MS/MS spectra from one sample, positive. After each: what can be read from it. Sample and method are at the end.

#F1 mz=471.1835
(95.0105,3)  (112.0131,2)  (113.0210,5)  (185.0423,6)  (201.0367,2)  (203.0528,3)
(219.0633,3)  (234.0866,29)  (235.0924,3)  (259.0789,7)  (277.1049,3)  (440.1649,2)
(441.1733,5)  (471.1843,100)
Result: Likely formula C20H32O11 ([M+Na]+, ion C20H32NaO11+). Confidence 1.00. Eluted at 2.5 min.
Peaks: 471.1843 C20H32NaO11+ precursor; 441.1733 C19H30NaO10+; 277.1049 C13H18NaO5+; 259.0789 C9H16NaO7+; 234.0866 C11H15NaO4+•; 219.0633 C10H12NaO4+; 203.0528 C6H12NaO6+; 201.0367 C6H10NaO6+; 185.0423 C6H10NaO5+; 113.0210 C3H6NaO3+; 95.0105 C3H4NaO2+
Candidates for C20H32O11 [M+Na]+, with the chance of each: 19% COc1cc(CCCO)cc(OC)c1OC(CO)COC1OC(CO)C(O)C(O)C1O (in silico); 13% COc1cc(OC(CO)COC2OC(CO)C(O)C(O)C2O)c(OC)cc1CCCO; 68% none of these

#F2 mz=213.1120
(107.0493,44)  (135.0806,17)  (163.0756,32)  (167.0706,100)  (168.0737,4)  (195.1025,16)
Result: Composition C11H17O4+; not identified further. Confidence 1.00. Eluted at 2.5 min.
Peaks: 195.1025 C11H15O3+; 167.0706 C9H11O3+; 163.0756 C10H11O2+; 135.0806 C9H11O+; 107.0493 C7H7O+

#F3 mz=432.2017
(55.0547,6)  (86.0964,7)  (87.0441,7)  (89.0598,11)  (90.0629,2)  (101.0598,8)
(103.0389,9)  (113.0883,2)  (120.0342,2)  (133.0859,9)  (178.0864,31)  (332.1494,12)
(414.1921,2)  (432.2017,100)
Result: The ion is best explained as C23H30NO7+. Eluted at 2.5 min.
Peaks: 432.2017 C23H30NO7+ precursor; 414.1921 C23H28NO6+; 332.1494 C18H22NO5+; 178.0864 C10H12NO2+; 133.0859 C6H13O3+; 103.0389 C4H7O3+; 101.0598 C5H9O2+; 89.0598 C4H9O2+; 87.0441 C4H7O2+; 86.0964 C5H12N+; 55.0547 C4H7+

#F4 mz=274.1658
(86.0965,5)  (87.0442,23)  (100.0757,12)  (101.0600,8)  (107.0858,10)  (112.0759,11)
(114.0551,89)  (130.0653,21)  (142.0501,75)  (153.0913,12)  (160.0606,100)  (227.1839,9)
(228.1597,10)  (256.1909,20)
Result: Likely formula C13H23NO5 ([M+H]+, ion C13H24NO5+). Class: Carboxylic acids and derivatives. Confidence 0.95. Eluted at 2.5 min.
Peaks: 228.1597 C12H22NO3+; 160.0606 C6H10NO4+; 153.0913 C9H13O2+; 142.0501 C6H8NO3+; 130.0653 C9H8N+; 114.0551 C5H8NO2+; 112.0759 C6H10NO+; 107.0858 C8H11+; 101.0600 C5H9O2+; 100.0757 C5H10NO+; 87.0442 C4H7O2+; 86.0965 C5H12N+
Candidates for C13H23NO5 [M+H]+, with the chance of each: 21% CCCCCC(=O)CC(NCCCC(=O)O)C(=O)O (in silico); 79% none of these

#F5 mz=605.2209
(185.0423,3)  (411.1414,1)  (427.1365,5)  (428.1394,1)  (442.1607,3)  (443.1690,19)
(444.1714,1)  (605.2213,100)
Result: Likely formula C28H38O13 ([M+Na]+, ion C28H38NaO13+). Confidence 0.99. Eluted at 2.5 min.
Peaks: 605.2213 C28H38NaO13+ precursor; 443.1690 C22H28NaO8+; 442.1607 C22H27NaO8+•; 427.1365 C21H24NaO8+; 411.1414 C21H24NaO7+; 185.0423 C6H10NaO5+
Candidates for C28H38O13 [M+Na]+, with the chance of each: 13% COc1cc(C2c3cc(OC)c(OC4OC(CO)C(O)C(O)C4O)c(OC)c3CC(CO)C2CO)cc(OC)c1O; 3% COc1cc(C2CC(CO)C(Cc3cc(OC)c(OC4OC(CO)C(O)C(O)C4O)c(OC)c3)O2)cc(OC)c1O; 84% none of these

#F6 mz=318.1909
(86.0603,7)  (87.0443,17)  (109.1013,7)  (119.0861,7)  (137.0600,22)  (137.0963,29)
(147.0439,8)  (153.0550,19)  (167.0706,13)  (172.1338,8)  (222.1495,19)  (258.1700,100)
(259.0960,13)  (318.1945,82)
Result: No confident match or formula. Eluted at 2.5 min.

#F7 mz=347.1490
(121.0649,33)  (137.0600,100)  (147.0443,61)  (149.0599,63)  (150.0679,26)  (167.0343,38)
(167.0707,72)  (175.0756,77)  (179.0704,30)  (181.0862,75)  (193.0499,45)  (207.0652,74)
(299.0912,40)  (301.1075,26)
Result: Composition C19H23O6+; not identified further. Confidence 0.99. Eluted at 2.5 min.
Peaks: 301.1075 C17H17O5+; 299.0912 C17H15O5+; 207.0652 C11H11O4+; 193.0499 C10H9O4+; 181.0862 C10H13O3+; 179.0704 C10H11O3+; 175.0756 C11H11O2+; 167.0707 C9H11O3+; 167.0343 C8H7O4+; 150.0679 C9H10O2+•; 149.0599 C9H9O2+; 147.0443 C9H7O2+; 137.0600 C8H9O2+; 121.0649 C8H9O+

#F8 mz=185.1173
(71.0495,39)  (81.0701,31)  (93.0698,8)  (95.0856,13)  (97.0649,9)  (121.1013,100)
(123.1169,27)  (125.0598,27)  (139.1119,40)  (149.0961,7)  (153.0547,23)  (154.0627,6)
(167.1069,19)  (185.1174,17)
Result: Composition C10H17O3+; not identified further. Confidence 1.00. Eluted at 2.6 min.
Peaks: 185.1174 C10H17O3+ precursor; 167.1069 C10H15O2+; 149.0961 C10H13O+; 139.1119 C9H15O+; 125.0598 C7H9O2+; 123.1169 C9H15+; 121.1013 C9H13+; 97.0649 C6H9O+; 95.0856 C7H11+; 93.0698 C7H9+; 81.0701 C6H9+; 71.0495 C4H7O+

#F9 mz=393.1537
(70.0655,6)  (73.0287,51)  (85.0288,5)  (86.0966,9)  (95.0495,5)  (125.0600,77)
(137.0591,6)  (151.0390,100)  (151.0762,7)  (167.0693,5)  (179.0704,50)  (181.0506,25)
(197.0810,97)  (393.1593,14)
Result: Composition C20H25O8+; not identified further. Class: Organooxygen compounds. Confidence 1.00. Eluted at 2.6 min.
Peaks: 393.1593 C20H25O8+ precursor; 197.0810 C10H13O4+; 181.0506 C9H9O4+; 179.0704 C10H11O3+; 151.0762 C9H11O2+; 151.0390 C8H7O3+; 137.0591 C8H9O2+; 125.0600 C7H9O2+; 95.0495 C6H7O+; 85.0288 C4H5O2+; 73.0287 C3H5O2+

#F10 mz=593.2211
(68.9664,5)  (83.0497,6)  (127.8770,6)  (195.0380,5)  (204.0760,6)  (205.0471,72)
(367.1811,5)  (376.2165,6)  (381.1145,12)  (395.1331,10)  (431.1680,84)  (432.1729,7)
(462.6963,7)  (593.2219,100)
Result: Likely formula C27H38O13 ([M+Na]+, ion C27H38NaO13+). Confidence 0.98. Eluted at 2.6 min.
Peaks: 593.2219 C27H38NaO13+ precursor; 431.1680 C21H28NaO8+; 381.1145 C16H22NaO9+; 205.0471 C9H10NaO4+; 83.0497 C5H7O+
Candidates for C27H38O13 [M+Na]+, with the chance of each: 14% COc1cc(CCCO)ccc1OC(CO)C(O)c1cc(OC)c(OC2OC(CO)C(O)C(O)C2O)c(OC)c1 (in silico); 86% none of these

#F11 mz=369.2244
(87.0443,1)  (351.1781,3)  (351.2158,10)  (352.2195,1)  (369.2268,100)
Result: Likely formula C18H34O6 ([M+Na]+, ion C18H34NaO6+). Confidence 0.99. Eluted at 2.6 min.
Peaks: 369.2268 C18H34NaO6+ precursor; 351.2158 C18H32NaO5+; 87.0443 C4H7O2+
Candidates for C18H34O6 [M+Na]+, with the chance of each: 14% Phloionic acid, O=C(O)CCCCCCCC(O)C(O)CCCCCCCC(=O)O; 3% 13-(2,3-dihydroxycyclopentyl)-6,7-dihydroxytridecanoic acid, O=C(O)CCCCC(O)C(O)CCCCCCC1CCC(O)C1O; 83% none of these

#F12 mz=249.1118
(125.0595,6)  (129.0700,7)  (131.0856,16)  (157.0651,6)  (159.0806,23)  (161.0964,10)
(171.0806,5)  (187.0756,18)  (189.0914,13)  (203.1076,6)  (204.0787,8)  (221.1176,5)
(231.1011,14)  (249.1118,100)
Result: Composition C14H17O4+; not identified further. Confidence 1.00. Eluted at 2.6 min.
Peaks: 249.1118 C14H17O4+ precursor; 231.1011 C14H15O3+; 221.1176 C13H17O3+; 204.0787 C12H12O3+•; 203.1076 C13H15O2+; 189.0914 C12H13O2+; 187.0756 C12H11O2+; 171.0806 C12H11O+; 161.0964 C11H13O+; 159.0806 C11H11O+; 157.0651 C11H9O+; 131.0856 C10H11+; 129.0700 C10H9+; 125.0595 C7H9O2+

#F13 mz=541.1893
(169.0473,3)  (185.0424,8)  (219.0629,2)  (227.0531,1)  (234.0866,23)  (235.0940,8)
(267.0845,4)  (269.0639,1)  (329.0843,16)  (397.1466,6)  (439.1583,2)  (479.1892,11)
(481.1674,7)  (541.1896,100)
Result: Likely formula C23H34O13 ([M+Na]+, ion C23H34NaO13+). Confidence 0.99. Eluted at 2.6 min.
Peaks: 541.1896 C23H34NaO13+ precursor; 481.1674 C21H30NaO11+; 479.1892 C22H32NaO10+; 439.1583 C19H28NaO10+; 397.1466 C17H26NaO9+; 329.0843 C12H18NaO9+; 269.0639 C10H14NaO7+; 267.0845 C11H16NaO6+; 235.0940 C11H16NaO4+; 234.0866 C11H15NaO4+•; 227.0531 C8H12NaO6+; 219.0629 C10H12NaO4+; 185.0424 C6H10NaO5+; 169.0473 C6H10NaO4+
Candidates for C23H34O13 [M+Na]+, with the chance of each: 21% COc1cc(CCCO)cc(OC)c1OC1OC(COC(=O)CC(C)(O)CC(=O)O)C(O)C(O)C1O (in silico); 79% none of these

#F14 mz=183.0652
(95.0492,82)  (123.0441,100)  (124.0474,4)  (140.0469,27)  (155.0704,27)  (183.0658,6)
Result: Likely formula C9H10O4 ([M+H]+, ion C9H11O4+). Confidence 0.96. Eluted at 2.6 min.
Peaks: 183.0658 C9H11O4+ precursor; 155.0704 C8H11O3+; 140.0469 C7H8O3+•; 123.0441 C7H7O2+; 95.0492 C6H7O+
Candidates for C9H10O4 [M+H]+, with the chance of each: 29% Syringaldehyde, COc1cc(C=O)cc(OC)c1O; 3% 5-hydroxy-2,4-dimethoxybenzaldehyde, COc1cc(OC)c(C=O)cc1O; 3% 4-hydroxy-2,5-dimethoxybenzaldehyde, COc1cc(C=O)c(OC)cc1O; 65% none of these

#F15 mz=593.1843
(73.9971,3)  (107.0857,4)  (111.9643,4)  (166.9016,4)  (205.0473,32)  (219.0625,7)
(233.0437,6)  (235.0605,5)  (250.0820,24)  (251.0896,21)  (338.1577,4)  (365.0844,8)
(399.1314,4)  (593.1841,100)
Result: Likely formula C26H34O14 ([M+Na]+, ion C26H34NaO14+). Confidence 0.95. Eluted at 2.7 min.
Peaks: 593.1841 C26H34NaO14+ precursor; 365.0844 C15H18NaO9+; 251.0896 C11H16NaO5+; 250.0820 C11H15NaO5+•; 235.0605 C12H11O5+; 219.0625 C10H12NaO4+; 205.0473 C9H10NaO4+; 107.0857 C8H11+
Candidates for C26H34O14 [M+Na]+, with the chance of each: 11% COc1cc(C(=O)OCC2OC(Oc3c(OC)cc(CC(O)CO)cc3OC)C(O)C(O)C2O)cc(OC)c1O (in silico); 89% none of these

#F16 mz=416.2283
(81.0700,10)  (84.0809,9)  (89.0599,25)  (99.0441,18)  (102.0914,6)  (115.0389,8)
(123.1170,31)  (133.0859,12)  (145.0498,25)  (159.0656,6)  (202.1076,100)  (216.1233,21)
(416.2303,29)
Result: Likely formula C20H33NO8 ([M+H]+, ion C20H34NO8+). Confidence 0.93. Eluted at 2.7 min.
Peaks: 416.2303 C20H34NO8+ precursor; 216.1233 C10H18NO4+; 202.1076 C9H16NO4+; 159.0656 C7H11O4+; 145.0498 C6H9O4+; 133.0859 C6H13O3+; 123.1170 C9H15+; 115.0389 C5H7O3+; 102.0914 C5H12NO+; 99.0441 C5H7O2+; 89.0599 C4H9O2+; 84.0809 C5H10N+; 81.0700 C6H9+
Candidates for C20H33NO8 [M+H]+, with the chance of each: 21% COC(=O)CCC(=O)OC1CC(C)(C)N(CCOC(=O)CCC(=O)O)C(C)(C)C1 (in silico); 79% none of these

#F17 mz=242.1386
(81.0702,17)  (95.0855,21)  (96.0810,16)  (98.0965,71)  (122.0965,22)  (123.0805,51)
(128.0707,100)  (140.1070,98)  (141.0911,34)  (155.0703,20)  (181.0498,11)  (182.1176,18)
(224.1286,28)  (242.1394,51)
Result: Likely formula C12H19NO4 ([M+H]+, ion C12H20NO4+). Confidence 0.84. Eluted at 2.7 min.
Peaks: 242.1394 C12H20NO4+ precursor; 224.1286 C12H18NO3+; 182.1176 C10H16NO2+; 155.0703 C8H11O3+; 141.0911 C8H13O2+; 140.1070 C8H14NO+; 128.0707 C6H10NO2+; 123.0805 C8H11O+; 122.0965 C8H12N+; 98.0965 C6H12N+; 96.0810 C6H10N+; 95.0855 C7H11+; 81.0702 C6H9+

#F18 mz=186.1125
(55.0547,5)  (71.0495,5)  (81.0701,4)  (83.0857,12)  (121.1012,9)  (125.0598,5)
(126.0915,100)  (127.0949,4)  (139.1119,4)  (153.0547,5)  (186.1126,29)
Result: Composition C9H16NO3+; not identified further. Confidence 0.99. Eluted at 2.7 min.
Peaks: 186.1126 C9H16NO3+ precursor; 126.0915 C7H12NO+; 125.0598 C7H9O2+; 83.0857 C6H11+; 81.0701 C6H9+; 71.0495 C4H7O+; 55.0547 C4H7+

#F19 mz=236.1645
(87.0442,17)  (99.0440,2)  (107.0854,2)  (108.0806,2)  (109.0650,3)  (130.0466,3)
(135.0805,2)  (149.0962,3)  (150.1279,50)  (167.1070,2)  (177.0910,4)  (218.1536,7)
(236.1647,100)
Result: Composition C14H22NO2+; not identified further. Confidence 0.99. Eluted at 2.7 min.
Peaks: 236.1647 C14H22NO2+ precursor; 218.1536 C14H20NO+; 177.0910 C11H13O2+; 167.1070 C10H15O2+; 150.1279 C10H16N+; 149.0962 C10H13O+; 135.0805 C9H11O+; 109.0650 C7H9O+; 108.0806 C7H10N+; 107.0854 C8H11+; 99.0440 C5H7O2+; 87.0442 C4H7O2+

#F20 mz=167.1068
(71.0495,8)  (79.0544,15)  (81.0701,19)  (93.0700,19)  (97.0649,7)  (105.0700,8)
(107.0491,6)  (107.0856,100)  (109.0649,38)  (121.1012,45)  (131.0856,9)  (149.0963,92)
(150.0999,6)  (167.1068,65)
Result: Composition C10H15O2+; not identified further. Confidence 1.00. Eluted at 2.7 min.
Peaks: 167.1068 C10H15O2+ precursor; 149.0963 C10H13O+; 131.0856 C10H11+; 121.1012 C9H13+; 109.0649 C7H9O+; 107.0856 C8H11+; 107.0491 C7H7O+; 105.0700 C8H9+; 97.0649 C6H9O+; 93.0700 C7H9+; 81.0701 C6H9+; 79.0544 C6H7+; 71.0495 C4H7O+

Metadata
Source: Homo sapiens
MS platform: Q Exactive
Run details: swab type: S2; method: C18 RP-UHPLC Q Exactive positive; material: feces; extract: 50% methanol
Project: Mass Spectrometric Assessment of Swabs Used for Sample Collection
Keywords: Swab, metabolomics, GNPS, feces
MassIVE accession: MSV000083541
